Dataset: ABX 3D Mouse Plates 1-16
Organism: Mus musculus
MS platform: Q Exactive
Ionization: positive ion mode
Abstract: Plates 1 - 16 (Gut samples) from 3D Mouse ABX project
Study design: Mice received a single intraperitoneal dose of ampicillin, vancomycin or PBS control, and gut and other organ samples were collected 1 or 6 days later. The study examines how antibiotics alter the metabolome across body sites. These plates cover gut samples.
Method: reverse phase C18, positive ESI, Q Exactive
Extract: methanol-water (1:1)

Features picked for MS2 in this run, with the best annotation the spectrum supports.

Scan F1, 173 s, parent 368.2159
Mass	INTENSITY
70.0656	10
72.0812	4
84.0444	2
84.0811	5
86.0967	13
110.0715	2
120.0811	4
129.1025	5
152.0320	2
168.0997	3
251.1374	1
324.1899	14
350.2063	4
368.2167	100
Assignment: Ion C16H31N3NaO5+, likely [M+Na]+ of C16H31N3O5; structure open. Confidence 0.92.
Assigned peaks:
70.0656 C4H8N+
72.0812 C4H10N+
84.0444 C4H6NO+
84.0811 C5H10N+
86.0967 C5H12N+
110.0715 C5H8N3+
120.0811 C8H10N+
129.1025 C6H13N2O+
152.0320 C5H7NNaO3+
168.0997 C7H15NNaO2+
251.1374 C11H20N2NaO3+
324.1899 C14H27N3NaO4+ (loss of C2H4O)
350.2063 C16H29N3NaO4+ (loss of H2O)
368.2167 precursor

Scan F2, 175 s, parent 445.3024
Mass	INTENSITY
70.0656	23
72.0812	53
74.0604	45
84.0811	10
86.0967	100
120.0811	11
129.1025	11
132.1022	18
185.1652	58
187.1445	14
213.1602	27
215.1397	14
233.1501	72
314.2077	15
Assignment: Ion C21H41N4O6+, likely [M+H]+ of C21H40N4O6; structure open. Confidence 0.99.
Assigned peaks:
70.0656 C4H8N+
72.0812 C4H10N+
74.0604 C3H8NO+
84.0811 C5H10N+
86.0967 C5H12N+
120.0811 C8H10N+
129.1025 C6H13N2O+
132.1022 C6H14NO2+
185.1652 C10H21N2O+
187.1445 C9H19N2O2+
213.1602 C11H21N2O2+
215.1397 C10H19N2O3+
233.1501 C10H21N2O4+
314.2077 C15H28N3O4+

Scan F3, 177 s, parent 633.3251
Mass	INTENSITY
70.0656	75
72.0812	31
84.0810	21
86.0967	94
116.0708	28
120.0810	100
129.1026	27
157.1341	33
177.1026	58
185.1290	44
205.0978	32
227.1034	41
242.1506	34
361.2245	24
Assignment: Ion C30H45N6O9+, likely [M+H]+ of C30H44N6O9; structure open. Class: Polypeptides. Confidence 0.96.
Assigned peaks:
70.0656 C4H8N+
72.0812 C4H10N+
84.0810 C5H10N+
86.0967 C5H12N+
116.0708 C5H10NO2+
120.0810 C8H10N+
129.1026 C6H13N2O+
157.1341 C8H17N2O+
177.1026 C10H13N2O+
185.1290 C9H17N2O2+
205.0978 C11H13N2O2+
242.1506 C11H20N3O3+
361.2245 C19H29N4O3+
Possible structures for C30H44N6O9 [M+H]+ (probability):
CC(C)CC(N)C(=O)NC(C)C(=O)NCC(=O)NC(Cc1ccccc1)C(=O)NC(CCC(=O)O)C(=O)N1CCCC1C(=O)O (in silico), p=11%
not listed, p=89%

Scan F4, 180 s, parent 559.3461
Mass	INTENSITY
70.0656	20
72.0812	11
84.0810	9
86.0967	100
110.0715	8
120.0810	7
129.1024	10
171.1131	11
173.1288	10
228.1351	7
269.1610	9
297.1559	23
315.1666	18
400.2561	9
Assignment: Ion C25H47N6O8+, likely [M+H]+ of C25H46N6O8; structure open. Class: Carboxylic acids and derivatives. Confidence 0.98.
Assigned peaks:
70.0656 C4H8N+
72.0812 C4H10N+
84.0810 C5H10N+
86.0967 C5H12N+
110.0715 C5H8N3+
120.0810 C8H10N+
129.1024 C6H13N2O+
171.1131 C8H15N2O2+
173.1288 C8H17N2O2+
228.1351 C10H18N3O3+
315.1666 C13H23N4O5+
400.2561 C18H34N5O5+

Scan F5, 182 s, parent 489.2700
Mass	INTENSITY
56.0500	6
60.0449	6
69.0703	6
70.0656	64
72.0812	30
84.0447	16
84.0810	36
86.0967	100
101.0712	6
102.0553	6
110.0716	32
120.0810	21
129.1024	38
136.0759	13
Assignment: Composition C25H37N4O6+; not identified further. Another ion of the same compound would help confirm this. Confidence 0.91.
Assigned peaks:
56.0500 C3H6N+
60.0449 C2H6NO+
69.0703 C5H9+
70.0656 C4H8N+
72.0812 C4H10N+
84.0447 C4H6NO+
84.0810 C5H10N+
86.0967 C5H12N+
101.0712 C4H9N2O+
102.0553 C4H8NO2+
110.0716 C5H8N3+
120.0810 C8H10N+
129.1024 C6H13N2O+
136.0759 C8H10NO+
